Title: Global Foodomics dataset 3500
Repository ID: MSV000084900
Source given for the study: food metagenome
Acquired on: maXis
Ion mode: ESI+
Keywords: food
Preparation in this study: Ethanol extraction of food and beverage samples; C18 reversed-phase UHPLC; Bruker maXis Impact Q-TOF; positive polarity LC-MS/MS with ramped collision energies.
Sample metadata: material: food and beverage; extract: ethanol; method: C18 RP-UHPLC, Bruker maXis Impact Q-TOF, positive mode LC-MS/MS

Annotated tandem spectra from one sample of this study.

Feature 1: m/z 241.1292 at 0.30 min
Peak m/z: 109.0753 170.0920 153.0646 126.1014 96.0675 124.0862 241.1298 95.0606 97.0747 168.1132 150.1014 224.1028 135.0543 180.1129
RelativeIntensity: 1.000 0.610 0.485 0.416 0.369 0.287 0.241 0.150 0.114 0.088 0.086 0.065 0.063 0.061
Putatively Anserine (C10H16N4O3, [M+H]+): Cn1cncc1CC(NC(=O)CCN)C(=O)O. (Peptidomimetics).
Peak assignments: 95.0606 C5H7N2+ from *Cc1cncn1C | 109.0753 C6H9N2+ | 124.0862 C6H10N3+ | 126.1014 C6H12N3+ | 135.0543 C7H7N2O+ | 150.1014 C8H12N3+ loss of C2H5NO3 | 153.0646 C7H9N2O2+ from *C(Cc1cncn1C)C(=O)O | 168.1132 C8H14N3O+ loss of C2H3NO2 | 170.0920 C7H12N3O2+ from *NC(Cc1cncn1C)C(=O)O | 180.1129 C9H14N3O+ loss of CH3NO2 | 224.1028 C10H14N3O3+ loss of NH3 | 241.1298 C10H17N4O3+ precursor

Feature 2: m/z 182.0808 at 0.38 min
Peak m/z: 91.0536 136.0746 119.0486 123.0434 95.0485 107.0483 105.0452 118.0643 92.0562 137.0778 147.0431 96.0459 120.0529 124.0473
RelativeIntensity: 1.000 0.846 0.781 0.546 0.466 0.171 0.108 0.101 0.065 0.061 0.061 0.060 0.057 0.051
[M+H]+ of Tyrosine (C9H11NO3); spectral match. NC(Cc1ccc(O)cc1)C(=O)O.
Peak assignments: 91.0536 C7H7+ benzyl/tropylium | 95.0485 C6H7O+ from *c1ccc(O)cc1 | 107.0483 C7H7O+ hydroxybenzyl | 118.0643 C8H8N+ loss of CH2O2 + H2O | 119.0486 C8H7O+ loss of CH5NO2 | 123.0434 C7H7O2+ loss of C2H5NO | 136.0746 C8H10NO+ tyrosine immonium | 147.0431 C9H7O2+ loss of H2O + NH3

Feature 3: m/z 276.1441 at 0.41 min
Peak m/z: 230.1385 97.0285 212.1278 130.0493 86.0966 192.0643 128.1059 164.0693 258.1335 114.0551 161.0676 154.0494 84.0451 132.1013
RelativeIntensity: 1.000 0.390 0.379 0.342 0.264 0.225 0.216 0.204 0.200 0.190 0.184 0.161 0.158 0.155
Composition C12H22NO6+; not identified further. Class: Carboxylic acids and derivatives. Confidence 1.00.
Peak assignments: 86.0966 C5H12N+ | 97.0285 C5H5O2+ | 114.0551 C5H8NO2+ | 128.1059 C7H14NO+ | 130.0493 C5H8NO3+ | 132.1013 C6H14NO2+ | 164.0693 C9H10NO2+ | 192.0643 C10H10NO3+ loss of C2H12O3 | 212.1278 C11H18NO3+ loss of CH2O2 + H2O | 230.1385 C11H20NO4+ loss of CH2O2 | 258.1335 C12H20NO5+ loss of H2O

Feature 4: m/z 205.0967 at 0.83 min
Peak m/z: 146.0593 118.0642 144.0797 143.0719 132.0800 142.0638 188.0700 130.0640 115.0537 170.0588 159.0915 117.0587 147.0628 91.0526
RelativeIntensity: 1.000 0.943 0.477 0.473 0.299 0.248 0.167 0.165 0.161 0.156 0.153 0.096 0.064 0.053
[M+H]+ of Tryptophan (C11H12N2O2); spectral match. NC(Cc1c[nH]c2ccccc12)C(=O)O. Compound class: Organoheterocyclic compounds > Indoles and derivatives.
Peak assignments: 115.0537 C9H7+ loss of C2H6N2O2 | 118.0642 C8H8N+ from *c1c[nH]c2ccccc12 | 130.0640 C9H8N+ indolylmethyl (quinolinium) | 132.0800 C9H10N+ from *Cc1c[nH]c2ccccc12 | 142.0638 C10H8N+ loss of CH5NO2 | 143.0719 C10H9N+• | 144.0797 C10H10N+ loss of CH3NO2 | 146.0593 C9H8NO+ loss of C2H5NO | 159.0915 C10H11N2+ tryptophan immonium | 170.0588 C11H8NO+ loss of H2O + NH3 | 188.0700 C11H10NO2+ loss of NH3

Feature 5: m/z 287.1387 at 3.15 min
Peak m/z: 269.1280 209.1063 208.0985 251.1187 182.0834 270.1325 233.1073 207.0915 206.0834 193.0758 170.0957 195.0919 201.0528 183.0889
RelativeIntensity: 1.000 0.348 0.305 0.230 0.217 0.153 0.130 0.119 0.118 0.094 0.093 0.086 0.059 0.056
C16H19N2O3+; most likely C16H18N2O3 as [M+H]+. No structure assigned. Confidence 0.99.
Peak assignments: 170.0957 C12H12N+ | 182.0834 C12H10N2+• | 193.0758 C13H9N2+ loss of C3H10O3 | 195.0919 C13H11N2+ loss of C3H8O3 | 206.0834 C14H10N2+• | 207.0915 C14H11N2+ loss of C2H8O3 | 208.0985 C14H12N2+• | 209.1063 C14H13N2+ loss of C2H6O3 | 233.1073 C16H13N2+ loss of 3 H2O | 269.1280 C16H17N2O2+ loss of H2O
Chance of each structure for C16H18N2O3 [M+H]+: 0.07 5-(9H-pyrido[3,4-b]indol-1-yl)pentane-1,2,5-triol, OCC(O)CCC(O)c1nccc2c1[nH]c1ccccc12 (in silico) | 0.05 CC(C(O)CO)C(O)c1nccc2c1[nH]c1ccccc12 (in silico) | 0.03 OCC(O)C(O)CCc1nccc2c1[nH]c1ccccc12 (in silico) | 0.85 not listed

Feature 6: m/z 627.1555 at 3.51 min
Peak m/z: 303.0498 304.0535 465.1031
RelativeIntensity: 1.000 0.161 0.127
Composition C27H31O17+; not identified further. Class: Flavonoids. Confidence 0.99.
Peak assignments: 303.0498 C15H11O7+ | 465.1031 C21H21O12+
Chance of each structure: 0.18 Delphinidin 3,5-diglucoside, OCC1OC(Oc2cc3c(OC4OC(CO)C(O)C(O)C4O)cc(O)cc3[o+]c2-c2cc(O)c(O)c(O)c2)C(O)C(O)C1O as [M]+ | 0.08 q-Gal-glu, O=c1c(OC2OC(CO)C(O)C(O)C2O)c(-c2ccc(O)c(O)c2)oc2cc(OC3OC(CO)C(O)C(O)C3O)cc(O)c12 as [M+H]+ | 0.74 not listed

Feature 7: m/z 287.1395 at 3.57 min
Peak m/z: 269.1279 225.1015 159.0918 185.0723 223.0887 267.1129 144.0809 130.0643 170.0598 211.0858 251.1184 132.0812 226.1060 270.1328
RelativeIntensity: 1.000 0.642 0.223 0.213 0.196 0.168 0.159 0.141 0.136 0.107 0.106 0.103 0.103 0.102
C16H19N2O3+; most likely C16H18N2O3 as [M+H]+. No structure assigned. Confidence 0.94.
Peak assignments: 130.0643 C9H8N+ | 132.0812 C9H10N+ | 144.0809 C10H10N+ | 159.0918 C10H11N2+ | 170.0598 C11H8NO+ | 211.0858 C13H11N2O+ loss of C3H8O2 | 225.1015 C14H13N2O+ loss of C2H6O2 | 269.1279 C16H17N2O2+ loss of H2O

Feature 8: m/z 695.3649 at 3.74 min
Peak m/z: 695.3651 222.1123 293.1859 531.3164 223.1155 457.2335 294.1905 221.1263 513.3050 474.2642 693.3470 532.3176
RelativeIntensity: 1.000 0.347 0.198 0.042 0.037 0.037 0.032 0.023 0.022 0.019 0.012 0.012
C37H51N4O9+; most likely C37H50N4O9 as [M+H]+. No structure assigned. Class: Phenols. Confidence 0.99.
Peak assignments: 222.1123 C12H16NO3+ | 293.1859 C16H25N2O3+ | 457.2335 C25H33N2O6+ | 474.2642 C30H36NO4+ | 531.3164 C28H43N4O6+ | 695.3651 C37H51N4O9+ precursor
Chance of each structure for C37H50N4O9 [M+H]+: 0.19 NCCCN(CCCCN(CCCNC(=O)CCc1ccc(O)c(O)c1)C(=O)CCc1ccc(O)c(O)c1)C(=O)CCc1ccc(O)c(O)c1 | 0.19 O=C(CCc1ccc(O)c(O)c1)NCCCNCCCCN(CCCNC(=O)CCc1ccc(O)c(O)c1)C(=O)CCc1ccc(O)c(O)c1 (in silico) | 0.62 not listed

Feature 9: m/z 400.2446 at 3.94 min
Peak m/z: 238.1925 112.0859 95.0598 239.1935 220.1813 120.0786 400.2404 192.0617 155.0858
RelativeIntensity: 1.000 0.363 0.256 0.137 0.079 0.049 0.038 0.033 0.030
C19H34N3O6+; most likely C19H33N3O6 as [M+H]+. No structure assigned. Confidence 0.93.
Peak assignments: 95.0598 C5H7N2+ | 112.0859 C5H10N3+ | 400.2404 C19H34N3O6+ precursor
Chance of each structure for C19H33N3O6 [M+H]+: 0.18 CCCCCCCC(=O)NCCc1cncn1C1OC(CO)C(O)C(O)C1O (in silico) | 0.82 not listed

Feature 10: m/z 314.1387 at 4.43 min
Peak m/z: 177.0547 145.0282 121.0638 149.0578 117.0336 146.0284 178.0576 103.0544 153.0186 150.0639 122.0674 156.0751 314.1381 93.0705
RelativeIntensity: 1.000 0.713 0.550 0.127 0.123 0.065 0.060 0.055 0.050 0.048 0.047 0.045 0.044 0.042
C18H19NO4, seen as [M+H]+. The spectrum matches feruloyltyramine, COc1cc(C=CC(=O)NCCc2ccc(O)cc2)ccc1O (MSI level 2).
Peak assignments: 93.0705 C7H9+ | 103.0544 C8H7+ | 117.0336 C8H5O+ | 121.0638 C8H9O+ from *CCc1ccc(O)cc1 | 145.0282 C9H5O2+ | 177.0547 C10H9O3+ feruloyl acylium | 314.1381 C18H20NO4+ precursor

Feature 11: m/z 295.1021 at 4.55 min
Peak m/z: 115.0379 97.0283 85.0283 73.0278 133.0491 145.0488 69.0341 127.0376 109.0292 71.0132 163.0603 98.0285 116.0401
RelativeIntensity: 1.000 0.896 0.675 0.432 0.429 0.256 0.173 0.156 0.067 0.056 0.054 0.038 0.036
Composition C11H19O9+; not identified further. Confidence 1.00.
Peak assignments: 69.0341 C4H5O+ | 71.0132 C3H3O2+ | 73.0278 C3H5O2+ | 85.0283 C4H5O2+ | 97.0283 C5H5O2+ | 115.0379 C5H7O3+ | 127.0376 C6H7O3+ | 133.0491 C5H9O4+ | 145.0488 C6H9O4+ | 163.0603 C6H11O5+

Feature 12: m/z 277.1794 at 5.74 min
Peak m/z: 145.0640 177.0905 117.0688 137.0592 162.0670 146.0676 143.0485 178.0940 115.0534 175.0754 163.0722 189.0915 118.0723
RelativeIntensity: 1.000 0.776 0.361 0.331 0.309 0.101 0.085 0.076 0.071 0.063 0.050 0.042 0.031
Putatively 6-Gingerol (C17H26O4, [M+H-H2O]+): CCCCCC(O)CC(=O)CCc1ccc(O)c(OC)c1.
Peak assignments: 115.0534 C9H7+ | 117.0688 C9H9+ | 137.0592 C8H9O2+ | 143.0485 C10H7O+ | 145.0640 C10H9O+ | 162.0670 C10H10O2+• | 175.0754 C11H11O2+ | 177.0905 C11H13O2+

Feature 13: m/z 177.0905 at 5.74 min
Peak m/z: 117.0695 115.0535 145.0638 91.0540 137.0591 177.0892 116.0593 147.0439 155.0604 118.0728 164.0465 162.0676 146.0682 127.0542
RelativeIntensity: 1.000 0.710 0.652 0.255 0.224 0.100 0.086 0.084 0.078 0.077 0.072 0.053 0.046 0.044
Composition C11H13O2+; not identified further. Confidence 1.00. Possibly an in-source product of 12.
Peak assignments: 91.0540 C7H7+ loss of C4H6O2 | 115.0535 C9H7+ loss of C2H6O2 | 117.0695 C9H9+ loss of C2H4O2 | 127.0542 C10H7+ loss of CH6O2 | 137.0591 C8H9O2+ loss of C3H4 | 145.0638 C10H9O+ loss of CH4O | 147.0439 C9H7O2+ loss of C2H6 | 177.0892 C11H13O2+ precursor

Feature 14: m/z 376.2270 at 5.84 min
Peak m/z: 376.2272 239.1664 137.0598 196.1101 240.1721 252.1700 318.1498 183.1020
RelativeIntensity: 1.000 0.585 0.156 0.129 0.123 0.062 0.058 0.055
Not annotated.

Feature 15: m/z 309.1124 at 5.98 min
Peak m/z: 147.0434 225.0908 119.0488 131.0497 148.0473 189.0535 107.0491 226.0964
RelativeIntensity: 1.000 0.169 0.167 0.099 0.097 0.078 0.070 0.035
Neutral formula C19H16O4 ([M+H]+); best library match Bisdemethoxycurcumin, SMILES O=C(C=Cc1ccc(O)cc1)CC(=O)C=Cc1ccc(O)cc1. Could also be 5-hydroxy-1,7-bis(4-hydroxyphenyl)hepta-1,4,6-trien-3-one (O=C(C=Cc1ccc(O)cc1)C=C(O)C=Cc1ccc(O)cc1).
Peak assignments: 107.0491 C7H7O+ | 119.0488 C8H7O+ | 147.0434 C9H7O2+ | 189.0535 C11H9O3+ | 225.0908 C15H13O2+ loss of C4H4O2

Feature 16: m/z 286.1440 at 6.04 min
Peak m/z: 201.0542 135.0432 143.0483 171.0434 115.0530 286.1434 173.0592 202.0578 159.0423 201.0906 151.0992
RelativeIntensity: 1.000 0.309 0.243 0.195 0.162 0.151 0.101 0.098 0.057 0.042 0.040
Putatively Piperine (C17H19NO3, [M+H]+): O=C(C=CC=Cc1ccc2c(c1)OCO2)N1CCCCC1. Compound class: Alkaloids and derivatives.
Peak assignments: 115.0530 C9H7+ | 135.0432 C8H7O2+ | 143.0483 C10H7O+ | 171.0434 C11H7O2+ | 173.0592 C11H9O2+ from *C=CC=Cc1ccc2c(c1)OCO2 | 201.0542 C12H9O3+ from *C(=O)C=CC=Cc1ccc2c(c1)OCO2 | 201.0906 C13H13O2+ loss of C4H7NO | 286.1434 C17H20NO3+ precursor

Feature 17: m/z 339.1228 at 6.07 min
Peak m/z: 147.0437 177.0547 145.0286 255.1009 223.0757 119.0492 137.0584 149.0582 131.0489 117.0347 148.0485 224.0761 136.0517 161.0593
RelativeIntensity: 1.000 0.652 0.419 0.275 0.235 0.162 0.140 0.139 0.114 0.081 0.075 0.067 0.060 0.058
Level 2: Demethoxycurcumin | C20H18O5 | [M+H]+ | COc1cc(C=CC(=O)CC(=O)C=Cc2ccc(O)cc2)ccc1O.
Peak assignments: 119.0492 C8H7O+ from *C=Cc1ccc(O)cc1 | 131.0489 C9H7O+ | 137.0584 C8H9O2+ | 145.0286 C9H5O2+ | 147.0437 C9H7O2+ coumaroyl acylium | 149.0582 C9H9O2+ | 161.0593 C10H9O2+ from *CC(=O)C=Cc1ccc(O)cc1 | 177.0547 C10H9O3+ feruloyl acylium | 255.1009 C16H15O3+ loss of C4H4O2

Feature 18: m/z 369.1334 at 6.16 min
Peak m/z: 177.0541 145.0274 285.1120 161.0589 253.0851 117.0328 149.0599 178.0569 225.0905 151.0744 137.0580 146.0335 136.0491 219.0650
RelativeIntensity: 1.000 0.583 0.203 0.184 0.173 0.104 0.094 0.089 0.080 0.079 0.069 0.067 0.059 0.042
[M+H]+ of curcumin (C21H20O6); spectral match. COc1cc(C=CC(=O)CC(=O)C=Cc2ccc(O)c(OC)c2)ccc1O Ambiguous: COc1cc(C=CC(=O)C=C(O)C=Cc2ccc(O)c(OC)c2)ccc1O fits too.
Peak assignments: 117.0328 C8H5O+ | 145.0274 C9H5O2+ | 149.0599 C9H9O2+ | 151.0744 C9H11O2+ | 161.0589 C10H9O2+ | 177.0541 C10H9O3+ | 219.0650 C12H11O4+ | 225.0905 C15H13O2+ | 253.0851 C16H13O3+ | 285.1120 C17H17O4+ loss of C4H4O2

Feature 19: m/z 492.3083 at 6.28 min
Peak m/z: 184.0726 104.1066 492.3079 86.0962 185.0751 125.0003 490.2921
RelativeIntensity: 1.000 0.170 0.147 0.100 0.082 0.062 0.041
Level 3: LPC 16:2 | C24H46NO7P | [M+H]+. Double-bond position and branching are not determined.
Peak assignments: 86.0962 C5H12N+ | 104.1066 C5H14NO+ | 125.0003 C2H6O4P+ | 184.0726 C5H15NO4P+ | 492.3079 C24H47NO7P+ precursor

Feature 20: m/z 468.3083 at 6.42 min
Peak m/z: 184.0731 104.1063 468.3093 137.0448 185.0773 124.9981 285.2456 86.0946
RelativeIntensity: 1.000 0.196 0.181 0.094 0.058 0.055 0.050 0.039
Level 3: LPC 14:0 | C22H46NO7P | [M+H]+.
Peak assignments: 104.1063 C5H14NO+ | 184.0731 C5H15NO4P+ | 468.3093 C22H47NO7P+ precursor

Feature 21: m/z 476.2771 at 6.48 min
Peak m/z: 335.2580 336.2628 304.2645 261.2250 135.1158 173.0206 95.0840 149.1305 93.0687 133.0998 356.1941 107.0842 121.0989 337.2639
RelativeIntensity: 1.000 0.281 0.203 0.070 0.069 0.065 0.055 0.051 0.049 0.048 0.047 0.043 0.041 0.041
LPE 18:3, C23H42NO7P, [M+H]+; lysophosphatidylethanolamine by its class-specific fragments.
Peak assignments: 93.0687 C7H9+ | 107.0842 C8H11+ | 133.0998 C10H13+ | 135.1158 C10H15+ | 173.0206 C3H10O6P+ | 335.2580 C21H35O3+

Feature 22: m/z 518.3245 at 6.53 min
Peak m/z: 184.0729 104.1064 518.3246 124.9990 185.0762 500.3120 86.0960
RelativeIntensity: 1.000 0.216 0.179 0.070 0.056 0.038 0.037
Level 3: LPC 18:3 | C26H48NO7P | [M+H]+.
Peak assignments: 104.1064 C5H14NO+ | 124.9990 C2H6O4P+ | 184.0729 C5H15NO4P+ | 518.3246 C26H49NO7P+ precursor

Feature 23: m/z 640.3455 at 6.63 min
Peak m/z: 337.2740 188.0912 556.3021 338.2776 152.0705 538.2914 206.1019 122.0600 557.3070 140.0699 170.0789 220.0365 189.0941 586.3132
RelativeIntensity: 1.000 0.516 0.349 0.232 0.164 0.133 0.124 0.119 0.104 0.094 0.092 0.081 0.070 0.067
C29H55NO12P+; most likely C29H54NO12P as [M+H]+. No structure assigned. Class: Glycerophospholipids. Confidence 0.98.
Peak assignments: 122.0600 C7H8NO+ | 140.0699 C7H10NO2+ | 152.0705 C8H10NO2+ | 188.0912 C8H14NO4+ | 206.1019 C8H16NO5+ | 220.0365 C7H11NO5P+ | 337.2740 C21H37O3+ | 538.2914 C28H45NO7P+ | 556.3021 C28H47NO8P+ loss of CH8O4 | 586.3132 C29H49NO9P+ loss of 3 H2O
Chance of each structure for C29H54NO12P [M+H]+: 0.44 CCCCCC=CCC=CCCCCCCCC(=O)OCC(O)COP(=O)(O)OCCNCC1(O)OCC(O)C(O)C1O | 0.27 CCCCCC=CCC=CCCCCCCCC(=O)OC(CO)COP(=O)(O)OCCNCC1(O)OCC(O)C(O)C1O | 0.06 Hexosyl LPE 18:2, CCCCCC=CCC=CCCCCCCCC(=O)OC(CO)COP(=O)(O)OCCNC1OC(CO)C(O)C(O)C1O | 0.23 not listed

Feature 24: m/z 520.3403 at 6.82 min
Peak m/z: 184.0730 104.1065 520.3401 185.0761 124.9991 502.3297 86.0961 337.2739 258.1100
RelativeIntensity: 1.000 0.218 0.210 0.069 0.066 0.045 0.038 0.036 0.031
Level 3: LPC 18:2 | C26H50NO7P | [M+H]+. Double-bond position and branching are not determined.
Peak assignments: 104.1065 C5H14NO+ | 124.9991 C2H6O4P+ | 184.0730 C5H15NO4P+ | 520.3401 C26H51NO7P+ precursor

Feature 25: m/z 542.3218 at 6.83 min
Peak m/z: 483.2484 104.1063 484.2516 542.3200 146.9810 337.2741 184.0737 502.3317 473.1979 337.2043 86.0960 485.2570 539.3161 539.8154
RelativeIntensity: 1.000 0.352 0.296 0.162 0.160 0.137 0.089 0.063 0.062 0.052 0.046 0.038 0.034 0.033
C26H50NNaO7P+; most likely C26H50NO7P as [M+Na]+. No structure assigned. Class: Glycerophospholipids. Confidence 0.99.
Peak assignments: 86.0960 C5H12N+ | 104.1063 C5H14NO+ | 146.9810 C2H5NaO4P+ | 483.2484 C23H41NaO7P+ loss of C3H9N

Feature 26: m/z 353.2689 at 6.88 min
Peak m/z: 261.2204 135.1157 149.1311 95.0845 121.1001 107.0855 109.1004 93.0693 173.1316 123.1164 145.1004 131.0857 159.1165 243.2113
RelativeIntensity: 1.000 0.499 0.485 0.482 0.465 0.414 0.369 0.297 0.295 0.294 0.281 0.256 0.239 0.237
Lipid MG 18:3 (C21H36O4, [M+H]+); chains and positions are not fixed. Confidence 0.92.
Peak assignments: 93.0693 C7H9+ | 95.0845 C7H11+ | 107.0855 C8H11+ | 109.1004 C8H13+ | 121.1001 C9H13+ | 123.1164 C9H15+ | 131.0857 C10H11+ | 135.1157 C10H15+ | 145.1004 C11H13+ | 149.1311 C11H17+ | 159.1165 C12H15+ | 173.1316 C13H17+ | 261.2204 C18H29O+ loss of C3H8O3

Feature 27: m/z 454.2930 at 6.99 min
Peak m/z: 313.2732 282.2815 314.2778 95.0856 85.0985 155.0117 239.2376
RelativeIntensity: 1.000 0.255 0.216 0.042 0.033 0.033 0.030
LPE 16:0, C21H44NO7P, [M+H]+; lysophosphatidylethanolamine by its class-specific fragments. Branching and the place of the chain on the backbone are not determined.
Peak assignments: 95.0856 C7H11+ | 313.2732 C19H37O3+

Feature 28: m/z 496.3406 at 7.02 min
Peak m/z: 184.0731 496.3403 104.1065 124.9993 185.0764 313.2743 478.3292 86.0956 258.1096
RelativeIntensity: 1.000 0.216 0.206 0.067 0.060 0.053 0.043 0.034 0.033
lysophosphatidylcholine; LPC 16:0; C24H50NO7P; [M+H]+.
Peak assignments: 104.1065 C5H14NO+ | 124.9993 C2H6O4P+ | 184.0731 C5H15NO4P+ | 478.3292 C24H49NO6P+ loss of H2O | 496.3403 C24H51NO7P+ precursor

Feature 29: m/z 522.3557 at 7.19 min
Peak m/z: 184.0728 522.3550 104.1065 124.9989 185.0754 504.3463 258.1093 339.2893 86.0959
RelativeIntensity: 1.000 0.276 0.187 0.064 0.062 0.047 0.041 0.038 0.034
Lipid: LPC 18:1 (C26H52NO7P, [M+H]+).
Peak assignments: 104.1065 C5H14NO+ | 124.9989 C2H6O4P+ | 184.0728 C5H15NO4P+ | 258.1093 C8H21NO6P+ | 522.3550 C26H53NO7P+ precursor

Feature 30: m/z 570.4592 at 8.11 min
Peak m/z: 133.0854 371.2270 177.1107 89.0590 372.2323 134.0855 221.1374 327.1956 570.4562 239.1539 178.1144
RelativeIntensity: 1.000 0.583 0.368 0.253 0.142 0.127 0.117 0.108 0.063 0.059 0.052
C29H64NO9+; most likely C29H60O9 as [M+NH4]+. No structure assigned. Class: Organooxygen compounds. Confidence 0.90.
Peak assignments: 89.0590 C4H9O2+ | 133.0854 C6H13O3+ | 177.1107 C8H17O4+ | 221.1374 C10H21O5+ | 371.2270 C16H35O9+ | 570.4562 C29H64NO9+ precursor
Chance of each structure for C29H60O9 [M+NH4]+: 0.27 CCCCCCCCCCCC(C)OCCOCCOCCOCCOCCOCCOCCOCCO | 0.18 CCCCCCCCCCCCCOCCOCCOCCOCCOCCOCCOCCOCCO | 0.55 not listed

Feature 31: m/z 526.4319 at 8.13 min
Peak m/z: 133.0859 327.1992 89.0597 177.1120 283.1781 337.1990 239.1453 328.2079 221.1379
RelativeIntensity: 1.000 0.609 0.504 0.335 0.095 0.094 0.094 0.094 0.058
C27H60NO8+; most likely C27H56O8 as [M+NH4]+. No structure assigned. Class: Organooxygen compounds. Confidence 0.98.
Peak assignments: 327.1992 C14H31O8+
Chance of each structure for C27H56O8 [M+NH4]+: 0.19 CCCCCCCCCCCCCOCCOCCOCCOCCOCCOCCOCCO | 0.10 CCCCCCCCCCCC(C)OCCOCCOCCOCCOCCOCCOCCO (in silico) | 0.71 not listed

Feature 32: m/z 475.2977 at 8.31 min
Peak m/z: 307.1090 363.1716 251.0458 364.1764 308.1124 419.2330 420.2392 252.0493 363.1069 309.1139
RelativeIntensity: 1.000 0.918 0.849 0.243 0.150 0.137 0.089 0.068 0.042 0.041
C28H44O4P+; most likely C28H43O4P as [M+H]+. No structure assigned. Class: Organic phosphoric acids and derivatives. Confidence 0.90.
Peak assignments: 251.0458 C12H12O4P+ | 307.1090 C16H20O4P+ | 363.1716 C20H28O4P+ | 419.2330 C24H36O4P+ loss of C4H8
Chance of each structure for C28H43O4P [M+H]+: 0.30 bis(2,4-ditert-butylphenyl) hydrogen phosphate, CC(C)(C)c1ccc(OP(=O)(O)Oc2ccc(C(C)(C)C)cc2C(C)(C)C)c(C(C)(C)C)c1 | 0.07 bis(2,6-ditert-butylphenyl) hydrogen phosphate, CC(C)(C)c1cccc(C(C)(C)C)c1OP(=O)(O)Oc1c(C(C)(C)C)cccc1C(C)(C)C | 0.04 CC(C)(C)CC(C)(C)c1ccc(OP(=O)(O)Oc2ccc(C(C)(C)CC(C)(C)C)cc2)cc1 | 0.03 bis(3,5-ditert-butylphenyl) hydrogen phosphate, CC(C)(C)c1cc(OP(=O)(O)Oc2cc(C(C)(C)C)cc(C(C)(C)C)c2)cc(C(C)(C)C)c1 | 0.56 not listed

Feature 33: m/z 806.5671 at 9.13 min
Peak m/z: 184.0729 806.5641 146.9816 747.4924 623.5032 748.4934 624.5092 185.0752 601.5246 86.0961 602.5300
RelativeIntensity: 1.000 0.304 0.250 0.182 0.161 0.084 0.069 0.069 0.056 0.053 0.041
C46H81NO8P+; most likely C46H80NO8P as [M+H]+. No structure assigned. Class: Glycerophospholipids. Confidence 0.94.
Peak assignments: 86.0961 C5H12N+ | 184.0729 C5H15NO4P+ | 602.5300 C42H68NO+ | 747.4924 C43H72O8P+ loss of C3H9N | 806.5641 C46H81NO8P+ precursor

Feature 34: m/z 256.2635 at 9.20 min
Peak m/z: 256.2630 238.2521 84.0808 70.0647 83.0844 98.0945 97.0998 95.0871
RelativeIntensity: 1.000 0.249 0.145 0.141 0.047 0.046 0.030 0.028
C16H34NO+; most likely C16H33NO as [M+H]+. No structure assigned. Confidence 0.98.
Peak assignments: 70.0647 C4H8N+ | 83.0844 C6H11+ | 84.0808 C5H10N+ | 97.0998 C7H13+ | 238.2521 C16H32N+ loss of H2O | 256.2630 C16H34NO+ precursor
